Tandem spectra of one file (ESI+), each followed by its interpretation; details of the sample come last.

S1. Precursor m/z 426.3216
dominant | 355.2631 [C24H35O2+ loss of H9NO3], 373.2729 [C24H37O3+ loss of 2 H2O + NH3]
intermediate | 356.2669, 147.1176 [C11H15+], 161.1335 [C12H17+], 247.1699, 389.2676, 213.1651 [C16H21+], 145.1018 [C11H13+], 159.1175 [C12H15+], 185.1328 [C14H17+], 261.1847, 133.1021 [C10H13+], 211.1494 [C16H19+], 231.1758, 207.1391 [C13H19O2+], 245.1541, 374.2758
Identity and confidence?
Formula C24H40O5, ion [M+NH4]+. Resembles cholic acid (C1(O)CCC2(C)C(C1)CC(O)C1C2CC(O)C2(C)C(C(C)CCC(=O)O)CCC12) but not peak for peak; possibly an isomer. Class: Lipids and lipid-like molecules > Steroids and steroid derivatives. RT = 158 s

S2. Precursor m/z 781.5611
dominant | 355.2629 [C24H35O2+], 373.2738 [C24H37O3+], 309.2585 [C23H33+], 391.2835 [C24H39O4+]
intermediate | 374.2776, 356.2666, 337.2520 [C24H33O+], 310.2605, 392.2858, 357.2764
minor | 319.2425 [C24H31+], 338.2537, 245.1534 [C16H21O2+], 145.1021 [C11H13+], 215.1805 [C16H23+], 327.2701 [C23H35O+]
Best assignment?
The ion is C48H77O8+. Class: Steroids and steroid derivatives. RT = 179 s

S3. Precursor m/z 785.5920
dominant | 357.2791 [C24H37O2+]
intermediate | 358.2818, 161.1327 [C12H17+], 355.2624 [C24H35O2+]
minor | 339.2665 [C24H35O+], 221.1542 [C14H21O2+], 175.1486 [C13H19+], 135.1175 [C10H15+], 247.1702 [C16H23O2+], 321.2569 [C24H33+], 275.1991 [C18H27O2+], 215.1786 [C16H23+], 195.1394 [C12H19O2+], 181.1241
Best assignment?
The ion is C48H81O8+. Class: Steroids and steroid derivatives. RT = 165 s.
Chance of each structure for C24H40O4 [2M+H]+: Deoxycholic acid, CC(CCC(=O)O)C1CCC2C3CCC4CC(O)CCC4(C)C3CC(O)C12C: 0.30; ChenoDeoxyCholic acid, CC(CCC(=O)O)C1CCC2C3C(O)CC4CC(O)CCC4(C)C3CCC12C: 0.13; Hyodeoxycholic acid, CC(CCC(=O)O)C1CCC2C3CC(O)C4CC(O)CCC4(C)C3CCC12C: 0.05; CC(CCC(=O)O)C1CCC2C3CCC4CC(O)CCC4(C)C3C(O)CC12C: 0.04; 1beta,3alpha-Dihydroxy-5beta-cholan-24-oic Acid, CC(CCC(=O)O)C1CCC2C3CCC4CC(O)CC(O)C4(C)C3CCC12C: 0.03; none of these: 0.45

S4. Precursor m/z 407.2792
dominant | 353.2463 [C24H33O2+ loss of 3 H2O], 355.2618, 147.1172 [C11H15+], 145.1020 [C11H13+], 335.2365 [C24H31O+ loss of H8O4], 133.1012 [C10H13+], 389.2693 [C24H37O4+ loss of H2O], 157.1021 [C12H13+], 121.1017 [C9H13+], 211.1489 [C16H19+ loss of C8H20O5], 159.1180 [C12H15+], 119.0864 [C9H11+], 161.1334 [C12H17+], 213.1639 [C16H21+ loss of C8H18O5], 135.1178 [C10H15+]
intermediate | 175.1125 [C12H15O+], 199.1485 [C15H19+], 143.0847 [C11H11+]
Identity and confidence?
The ion is C24H39O5+. Class: Steroids and steroid derivatives. RT = 157 s

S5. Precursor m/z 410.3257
dominant | 357.2780 [C24H37O2+ loss of 2 H2O + NH3], 147.1171 [C11H15+]
intermediate | 135.1165 [C10H15+], 161.1335 [C12H17+], 201.1635 [C15H21+], 261.1846, 358.2805, 215.1797 [C16H23+ loss of C8H21NO4], 149.1330 [C11H17+], 163.1488 [C12H19+], 107.0855 [C8H11+], 175.1491 [C13H19+], 243.2107, 355.2608, 229.1941, 159.1182 [C12H15+], 109.1020 [C8H13+], 121.1018 [C9H13+]
Which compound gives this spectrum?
Tentative: Deoxycholic acid (C24H40O4, [M+NH4]+), CC(CCC(=O)O)C1CCC2C3CCC4CC(O)CCC4(C)C3CC(O)C12C, or a close isomer. Belongs to Lipids and lipid-like molecules / Steroids and steroid derivatives. RT = 173 s

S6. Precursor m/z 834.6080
dominant | 373.2746 [C24H37O3+]
intermediate | 355.2638 [C24H35O2+], 374.2776, 426.3208 [C24H44NO5+]
minor | 356.2669, 391.2841 [C24H39O4+]
Which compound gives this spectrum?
The ion is C48H84NO10+. Class: Steroids and steroid derivatives. RT = 158 s

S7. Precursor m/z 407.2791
dominant | 357.2770, 133.1021 [C10H13+], 161.1327 [C12H17+], 147.1176 [C11H15+], 215.1772
intermediate | 261.1870 [C17H25O2+ loss of C7H14O3], 159.1166 [C12H15+], 145.1011 [C11H13+], 107.0854 [C8H11+], 105.0705 [C8H9+], 109.1018 [C8H13+], 355.2639, 175.1458, 135.1181 [C10H15+], 121.1015 [C9H13+], 149.1320 [C11H17+], 335.2327, 173.1323 [C13H17+]
Best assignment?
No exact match. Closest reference: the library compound, CC(CCC(=O)O)C1CCC2C3CCC4C(O)C(O)CCC4(C)C3CCC12C ([M+H-H2O]+ 375.2894), shifted by +31.9898 (+O2). Ion formula C24H39O5+. Suggests two more oxygens. The formula is firmer than the structure. RT = 171 s

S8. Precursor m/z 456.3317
dominant | 456.3305 [precursor], 85.0275 [C4H5O2+]
intermediate | 121.1025 [C9H13+], 144.1034, 277.2175 [C18H29O2+ loss of C7H17NO4], 135.1172 [C10H15+], 278.2241 [C18H30O2+•], 133.1024 [C10H13+], 107.0844, 147.1189, 91.0534 [C7H7+], 109.1006 [C8H13+], 165.1273 [C11H17O+], 379.2430, 159.1176 [C12H15+], 119.0864 [C9H11+], 151.1145, 415.2865
What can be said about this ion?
acylcarnitine; CAR 18:2;O2; C25H45NO6; [M+H]+. RT = 170 s

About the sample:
Sample origin: Mus musculus
MS platform: impact
Genotype: ApoE knockout
Material: feces
Study: ApoE-Knockout Mice Hypoxia Antibiotics
